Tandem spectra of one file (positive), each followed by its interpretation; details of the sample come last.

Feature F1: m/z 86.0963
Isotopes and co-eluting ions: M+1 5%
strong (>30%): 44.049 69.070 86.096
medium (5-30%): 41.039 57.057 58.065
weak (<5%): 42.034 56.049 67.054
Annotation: Composition C5H12N+; not identified further. Observed at 5.6 min. Collision energy 50.
Assigned peaks: 41.039 = C3H5+ (loss of C2H7N) | 44.049 = C2H6N+ (loss of C3H6) | 58.065 = C3H8N+ (loss of C2H4) | 69.070 = C5H9+ (loss of NH3) | 86.096 = C5H12N+ precursor

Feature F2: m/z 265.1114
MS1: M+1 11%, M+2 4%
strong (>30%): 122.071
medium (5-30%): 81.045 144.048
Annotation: Level 2: Thiamine | C12H17N4OS | [M]+ | Cc1ncc(C[n+]2csc(CCO)c2C)c(=N)[nH]1. Observed at 5.6 min. Collision energy 50.
Assigned peaks: 81.045 = C4H5N2+ (loss of C8H12N2OS) | 122.071 = C6H8N3+ from *Cc1cnc(C)[nH]c1=N | 144.048 = C6H10NOS+ (loss of C6H7N3)

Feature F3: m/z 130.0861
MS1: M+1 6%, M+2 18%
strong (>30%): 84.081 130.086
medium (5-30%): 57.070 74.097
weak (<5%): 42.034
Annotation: C6H12NO2+; most likely C6H11NO2 as [M+H]+. No structure assigned. Observed at 5.6 min. Collision energy 50.
Assigned peaks: 57.070 = C4H9+ (loss of C2H3NO2) | 74.097 = C4H12N+ (loss of C2O2) | 84.081 = C5H10N+ (loss of CH2O2) | 130.086 = C6H12NO2+ precursor
Candidates for C6H11NO2 [M+H]+, with the chance of each: N-Methyl-L-proline, CN1CCCC1C(=O)O, p=0.10 | none of these, p=0.90

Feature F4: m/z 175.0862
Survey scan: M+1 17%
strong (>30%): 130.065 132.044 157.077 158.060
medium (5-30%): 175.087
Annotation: Composition C10H11N2O+; not identified further. Possibly formed in the source. Observed at 5.6 min. Collision energy 50.
Assigned peaks: 130.065 = C9H8N+ (loss of CH3NO) | 132.044 = C8H6NO+ (loss of C2H5N) | 157.077 = C10H9N2+ (loss of H2O) | 158.060 = C10H8NO+ (loss of NH3) | 175.087 = C10H11N2O+ precursor

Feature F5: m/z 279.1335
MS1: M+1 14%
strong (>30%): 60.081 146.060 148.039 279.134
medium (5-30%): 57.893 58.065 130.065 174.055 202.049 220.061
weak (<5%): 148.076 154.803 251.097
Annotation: Tentative composition C14H19N2O4+. Observed at 5.7 min. Collision energy 50.
Assigned peaks: 58.065 = C3H8N+ | 60.081 = C3H10N+ | 130.065 = C9H8N+ (loss of C5H11NO4) | 146.060 = C9H8NO+ (loss of C5H11NO3) | 148.039 = C8H6NO2+ (loss of C6H13NO2) | 148.076 = C9H10NO+ (loss of C5H9NO3) | 174.055 = C10H8NO2+ (loss of C4H11NO2) | 279.134 = C14H19N2O4+ precursor

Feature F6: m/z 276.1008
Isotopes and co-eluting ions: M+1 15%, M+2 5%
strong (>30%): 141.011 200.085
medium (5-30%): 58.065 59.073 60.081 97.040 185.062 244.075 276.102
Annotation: Formula only (level 4): C10H17N3O4S, [M+H]+. Observed at 5.7 min. Collision energy 50.
Assigned peaks: 58.065 = C3H8N+ | 60.081 = C3H10N+ | 97.040 = C4H5N2O+ (loss of C6H13NO3S) | 141.011 = C5H5N2OS+ (loss of C5H13NO3) | 200.085 = C8H14N3OS+ (loss of C2H4O3) | 244.075 = C9H14N3O3S+ (loss of CH4O) | 276.102 = C10H18N3O4S+ precursor

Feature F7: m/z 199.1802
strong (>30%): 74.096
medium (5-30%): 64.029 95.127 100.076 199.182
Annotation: C11H23N2O+; most likely C11H22N2O as [M+H]+. No structure assigned. Observed at 5.7 min. Collision energy 50.
Assigned peaks: 74.096 = C4H12N+ (loss of C7H11NO) | 100.076 = C5H10NO+ (loss of C6H13N) | 199.182 = C11H23N2O+ precursor
Candidates for C11H22N2O [M+H]+, with the chance of each: 3-cyclohexyl-1,1-diethylurea, CCN(CC)C(=O)NC1CCCCC1, p=0.37 | none of these, p=0.63

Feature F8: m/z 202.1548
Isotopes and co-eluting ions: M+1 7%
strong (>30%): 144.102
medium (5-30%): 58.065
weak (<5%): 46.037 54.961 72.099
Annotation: Composition C9H20N3O2+; not identified further. Observed at 5.8 min. Collision energy 50.
Assigned peaks: 58.065 = C3H8N+ (loss of C6H12N2O2) | 144.102 = C7H14NO2+ (loss of C2H6N2)

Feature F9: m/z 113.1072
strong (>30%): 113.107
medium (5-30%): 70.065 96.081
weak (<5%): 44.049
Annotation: Composition C6H13N2+; not identified further. Observed at 5.8 min. Collision energy 50.
Assigned peaks: 44.049 = C2H6N+ (loss of C4H7N) | 70.065 = C4H8N+ (loss of C2H5N) | 96.081 = C6H10N+ (loss of NH3) | 113.107 = C6H13N2+ precursor
Candidates for C6H12N2 [M+H]+, with the chance of each: 2,4,5-trimethyl-2,3-dihydro-1H-imidazole, CC1=C(C)NC(C)N1, p=0.06 | 5,6-dimethyl-1,2,3,6-tetrahydropyrazine, CC1=NCCNC1C, p=0.06 | 1,2,3,6,7,8-hexahydro-1,4-diazocine, C1=NCCNCCC1, p=0.06 | 1-[(2R)-pyrrolidin-2-yl]ethanimine, CC(=N)C1CCCN1, p=0.03 | none of these, p=0.79

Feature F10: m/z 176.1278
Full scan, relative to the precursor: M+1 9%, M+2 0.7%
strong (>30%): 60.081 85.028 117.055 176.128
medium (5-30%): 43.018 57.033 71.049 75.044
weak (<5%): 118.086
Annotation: Composition C8H18NO3+; not identified further. Observed at 5.8 min. Collision energy 50.
Assigned peaks: 43.018 = C2H3O+ (loss of C6H15NO2) | 57.033 = C3H5O+ (loss of C5H13NO2) | 60.081 = C3H10N+ (loss of C5H8O3) | 71.049 = C4H7O+ (loss of C4H11NO2) | 75.044 = C3H7O2+ (loss of C5H11NO) | 85.028 = C4H5O2+ (loss of C4H13NO) | 117.055 = C5H9O3+ (loss of C3H9N) | 118.086 = C5H12NO2+ (loss of C3H6O) | 176.128 = C8H18NO3+ precursor

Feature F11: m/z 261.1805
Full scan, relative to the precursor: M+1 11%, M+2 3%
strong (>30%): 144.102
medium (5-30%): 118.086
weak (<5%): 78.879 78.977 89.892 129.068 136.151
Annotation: Composition C12H25N2O4+; not identified further. Observed at 5.9 min. Collision energy 50.
Assigned peaks: 118.086 = C5H12NO2+ (loss of C7H13NO2) | 144.102 = C7H14NO2+ (loss of C5H11NO2)

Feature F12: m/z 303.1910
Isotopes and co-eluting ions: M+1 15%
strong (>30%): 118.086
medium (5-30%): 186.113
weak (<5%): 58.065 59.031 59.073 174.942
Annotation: Composition C14H27N2O5+; not identified further. Observed at 5.9 min. Collision energy 50.
Assigned peaks: 58.065 = C3H8N+ | 118.086 = C5H12NO2+ (loss of C9H15NO3) | 186.113 = C9H16NO3+ (loss of C5H11NO2)

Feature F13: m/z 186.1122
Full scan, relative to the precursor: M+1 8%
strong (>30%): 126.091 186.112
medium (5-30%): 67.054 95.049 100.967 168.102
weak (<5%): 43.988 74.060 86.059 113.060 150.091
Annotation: Composition C9H16NO3+; not identified further. Observed at 5.9 min. Collision energy 50.
Assigned peaks: 67.054 = C5H7+ (loss of C4H9NO3) | 74.060 = C3H8NO+ (loss of C6H8O2) | 86.059 = C4H8NO+ (loss of C5H8O2) | 95.049 = C6H7O+ (loss of C3H9NO2) | 113.060 = C6H9O2+ (loss of C3H7NO) | 126.091 = C7H12NO+ (loss of C2H4O2) | 150.091 = C9H12NO+ (loss of 2 H2O) | 168.102 = C9H14NO2+ (loss of H2O) | 186.112 = C9H16NO3+ precursor

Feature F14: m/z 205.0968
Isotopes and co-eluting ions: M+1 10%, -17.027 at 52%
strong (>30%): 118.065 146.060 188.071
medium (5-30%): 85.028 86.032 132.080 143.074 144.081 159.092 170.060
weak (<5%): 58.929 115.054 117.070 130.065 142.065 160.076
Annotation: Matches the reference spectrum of Tryptophan. Formula C11H12N2O2, ion [M+H]+, structure NC(Cc1c[nH]c2ccccc12)C(=O)O. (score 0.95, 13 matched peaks). Observed at 5.9 min. Collision energy 50.
Assigned peaks: 115.054 = C9H7+ (loss of C2H6N2O2) | 117.070 = C9H9+ (loss of C2H4N2O2) | 118.065 = C8H8N+ from *c1c[nH]c2ccccc12 | 130.065 = C9H8N+ indolylmethyl (quinolinium) | 132.080 = C9H10N+ from *Cc1c[nH]c2ccccc12 | 142.065 = C10H8N+ (loss of CH5NO2) | 144.081 = C10H10N+ (loss of CH3NO2) | 146.060 = C9H8NO+ (loss of C2H5NO) | 159.092 = C10H11N2+ tryptophan immonium | 160.076 = C10H10NO+ (loss of CH3NO) | 170.060 = C11H8NO+ (loss of H2O + NH3) | 188.071 = C11H10NO2+ (loss of NH3)

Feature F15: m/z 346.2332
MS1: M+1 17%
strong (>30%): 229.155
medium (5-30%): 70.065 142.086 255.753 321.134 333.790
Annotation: Composition C16H32N3O5+; not identified further. Observed at 6.0 min. Collision energy 50.
Assigned peaks: 70.065 = C4H8N+ | 142.086 = C7H12NO2+ | 229.155 = C11H21N2O3+ (loss of C5H11NO2)

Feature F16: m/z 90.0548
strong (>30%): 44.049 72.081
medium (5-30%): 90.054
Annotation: C3H8NO2+; most likely C3H7NO2 as [M+H]+. No structure assigned. Observed at 6.0 min. Collision energy 50.
Assigned peaks: 44.049 = C2H6N+ (loss of CH2O2) | 90.054 = C3H8NO2+ precursor
Candidates for C3H7NO2 [M+H]+, with the chance of each: Alanine, CC(N)C(=O)O, p=0.50 | Sarcosine, CNCC(=O)O, p=0.13 | none of these, p=0.37

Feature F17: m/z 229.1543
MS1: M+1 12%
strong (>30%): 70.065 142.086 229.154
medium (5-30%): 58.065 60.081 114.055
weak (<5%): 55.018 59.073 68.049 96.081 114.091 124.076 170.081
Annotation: Composition C11H21N2O3+; not identified further. Observed at 6.1 min. Collision energy 50.
Assigned peaks: 58.065 = C3H8N+ (loss of C8H13NO3) | 60.081 = C3H10N+ (loss of C8H11NO3) | 70.065 = C4H8N+ (loss of C7H13NO3) | 114.055 = C5H8NO2+ (loss of C6H13NO) | 114.091 = C6H12NO+ (loss of C5H9NO2) | 124.076 = C7H10NO+ (loss of C4H11NO2) | 142.086 = C7H12NO2+ (loss of C4H9NO) | 229.154 = C11H21N2O3+ precursor

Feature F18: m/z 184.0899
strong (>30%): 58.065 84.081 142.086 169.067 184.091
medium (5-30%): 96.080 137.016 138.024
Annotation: Composition C8H14N3S+; not identified further. Observed at 6.1 min. Collision energy 50.
Assigned peaks: 58.065 = C3H8N+ (loss of C5H6N2S) | 84.081 = C5H10N+ (loss of C3H4N2S) | 96.080 = C6H10N+ (loss of C2H4N2S) | 138.024 = C6H6N2S+• | 169.067 = C7H11N3S+• | 184.091 = C8H14N3S+ precursor

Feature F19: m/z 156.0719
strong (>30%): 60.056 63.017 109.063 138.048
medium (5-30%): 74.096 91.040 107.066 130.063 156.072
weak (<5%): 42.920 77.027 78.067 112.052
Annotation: Unknown. Observed at 6.1 min. Collision energy 50.

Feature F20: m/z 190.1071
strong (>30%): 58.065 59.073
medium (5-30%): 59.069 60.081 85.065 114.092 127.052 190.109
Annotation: Composition C8H16NO4+; not identified further. Observed at 6.2 min. Collision energy 50.
Assigned peaks: 58.065 = C3H8N+ (loss of C5H8O4) | 60.081 = C3H10N+ (loss of C5H6O4) | 85.065 = C5H9O+ (loss of C3H7NO3) | 114.092 = C6H12NO+ (loss of C2H4O3) | 190.109 = C8H16NO4+ precursor

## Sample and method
Organism or sample type: Homo sapiens (uninfected)
Instrument: Thermo Orbitrap Exploris 240
Material: red blood cells
Time: 8 h
Dose: 41 µM
Health: uninfected
Sample: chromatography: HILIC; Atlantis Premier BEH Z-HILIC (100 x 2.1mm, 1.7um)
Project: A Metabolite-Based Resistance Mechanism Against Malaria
